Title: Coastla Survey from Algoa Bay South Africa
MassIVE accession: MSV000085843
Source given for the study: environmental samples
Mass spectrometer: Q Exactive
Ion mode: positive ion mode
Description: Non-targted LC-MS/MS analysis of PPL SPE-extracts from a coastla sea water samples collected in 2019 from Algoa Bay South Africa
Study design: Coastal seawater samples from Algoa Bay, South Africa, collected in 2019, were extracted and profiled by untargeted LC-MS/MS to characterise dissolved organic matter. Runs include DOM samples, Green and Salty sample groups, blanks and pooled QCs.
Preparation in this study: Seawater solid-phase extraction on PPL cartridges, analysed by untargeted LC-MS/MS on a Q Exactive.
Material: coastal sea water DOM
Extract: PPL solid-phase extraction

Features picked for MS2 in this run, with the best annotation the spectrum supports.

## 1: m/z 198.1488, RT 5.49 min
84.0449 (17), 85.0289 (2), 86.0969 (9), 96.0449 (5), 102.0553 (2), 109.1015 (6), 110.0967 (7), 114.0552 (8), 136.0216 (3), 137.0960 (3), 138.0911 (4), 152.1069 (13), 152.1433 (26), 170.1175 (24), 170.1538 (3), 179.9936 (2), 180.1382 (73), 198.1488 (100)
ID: The ion is C11H20NO2+. Confidence 1.00.
Fragment ions: 84.0449 C4H6NO+ (loss of C7H14O) | 86.0969 C5H12N+ (loss of C6H8O2) | 96.0449 C5H6NO+ (loss of C6H14O) | 109.1015 C8H13+ (loss of C3H7NO2) | 110.0967 C7H12N+ (loss of C4H8O2) | 114.0552 C5H8NO2+ (loss of C6H12) | 137.0960 C9H13O+ (loss of C2H7NO) | 138.0911 C8H12NO+ (loss of C3H8O) | 152.1069 C9H14NO+ (loss of C2H6O) | 152.1433 C10H18N+ (loss of CH2O2) | 170.1175 C9H16NO2+ (loss of C2H4) | 170.1538 C10H20NO+ (loss of CO) | 180.1382 C11H18NO+ (loss of H2O) | 198.1488 C11H20NO2+ (precursor)

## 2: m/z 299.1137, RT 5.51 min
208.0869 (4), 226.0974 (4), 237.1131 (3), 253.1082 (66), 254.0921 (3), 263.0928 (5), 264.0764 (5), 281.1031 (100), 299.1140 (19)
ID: The ion is C15H15N4O3+. Confidence 0.96.
Candidates for C15H14N4O3 [M+H]+, with the chance of each: 0.05 Nc1cccc2c1C(=O)N1CCCC1c1c(C(=O)O)ncn1-2 | 0.05 Nc1ccc2c(c1)C(=O)N1CCCC1c1c(C(=O)O)ncn1-2 | 0.05 O=C1Nc2c(CO)ccnc2N(C2CC2)c2ncc(O)cc21 (in silico) | 0.85 not listed
Fragment ions: 208.0869 C13H10N3+ (loss of C2H5NO3) | 253.1082 C14H13N4O+ (loss of CH2O2) | 263.0928 C15H11N4O+ (loss of 2 H2O) | 281.1031 C15H13N4O2+ (loss of H2O) | 299.1140 C15H15N4O3+ (precursor)

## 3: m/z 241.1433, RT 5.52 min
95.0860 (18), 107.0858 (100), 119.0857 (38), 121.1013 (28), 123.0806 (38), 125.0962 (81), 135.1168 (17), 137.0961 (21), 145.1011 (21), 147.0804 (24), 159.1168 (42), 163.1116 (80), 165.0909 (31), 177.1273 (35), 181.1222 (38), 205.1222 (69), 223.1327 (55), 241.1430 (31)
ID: Ion C13H21O4+, likely [M+H]+ of C13H20O4; structure open. Confidence 0.86.
Fragment ions: 95.0860 C7H11+ (loss of C6H10O4) | 107.0858 C8H11+ (loss of C5H10O4) | 119.0857 C9H11+ (loss of C4H10O4) | 121.1013 C9H13+ (loss of C4H8O4) | 123.0806 C8H11O+ (loss of C5H10O3) | 125.0962 C8H13O+ (loss of C5H8O3) | 135.1168 C10H15+ (loss of C3H6O4) | 137.0961 C9H13O+ (loss of C4H8O3) | 145.1011 C11H13+ (loss of C2H8O4) | 147.0804 C10H11O+ (loss of C3H10O3) | 159.1168 C12H15+ (loss of CH6O4) | 163.1116 C11H15O+ (loss of C2H6O3) | 165.0909 C10H13O2+ (loss of C3H8O2) | 177.1273 C12H17O+ (loss of CH2O2 + H2O) | 181.1222 C11H17O2+ (loss of C2H4O2) | 205.1222 C13H17O2+ (loss of 2 H2O) | 223.1327 C13H19O3+ (loss of H2O) | 241.1430 C13H21O4+ (precursor)

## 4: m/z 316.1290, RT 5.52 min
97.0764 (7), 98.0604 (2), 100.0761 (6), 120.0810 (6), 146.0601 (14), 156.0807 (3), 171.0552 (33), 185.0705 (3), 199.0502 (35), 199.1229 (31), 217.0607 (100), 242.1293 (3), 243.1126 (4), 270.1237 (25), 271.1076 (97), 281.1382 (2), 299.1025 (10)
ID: Ion C16H18N3O4+, likely [M+H]+ of C16H17N3O4; structure open. Confidence 0.82.
Fragment ions: 97.0764 C5H9N2+ | 100.0761 C5H10NO+ | 120.0810 C8H10N+ (loss of C8H8N2O4) | 146.0601 C9H8NO+ (loss of C7H10N2O3) | 171.0552 C10H7N2O+ (loss of C6H11NO3) | 199.0502 C11H7N2O2+ (loss of C5H11NO2) | 199.1229 C13H15N2+ (loss of C3H3NO4) | 217.0607 C11H9N2O3+ (loss of C5H9NO) | 243.1126 C14H15N2O2+ (loss of C2H3NO2) | 270.1237 C15H16N3O2+ (loss of CH2O2) | 271.1076 C15H15N2O3+ (loss of CH3NO) | 299.1025 C16H15N2O4+ (loss of NH3)

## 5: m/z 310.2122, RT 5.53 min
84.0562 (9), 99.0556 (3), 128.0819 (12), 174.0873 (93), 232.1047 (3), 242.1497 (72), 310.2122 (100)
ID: Ion C16H28N3O3+, likely [M+H]+ of C16H27N3O3; structure open. Confidence 0.80.
Fragment ions: 84.0562 C3H6N3+ | 128.0819 C5H10N3O+ (loss of C11H18O2) | 174.0873 C6H12N3O3+ (loss of C10H16) | 242.1497 C11H20N3O3+ (loss of C5H8) | 310.2122 C16H28N3O3+ (precursor)
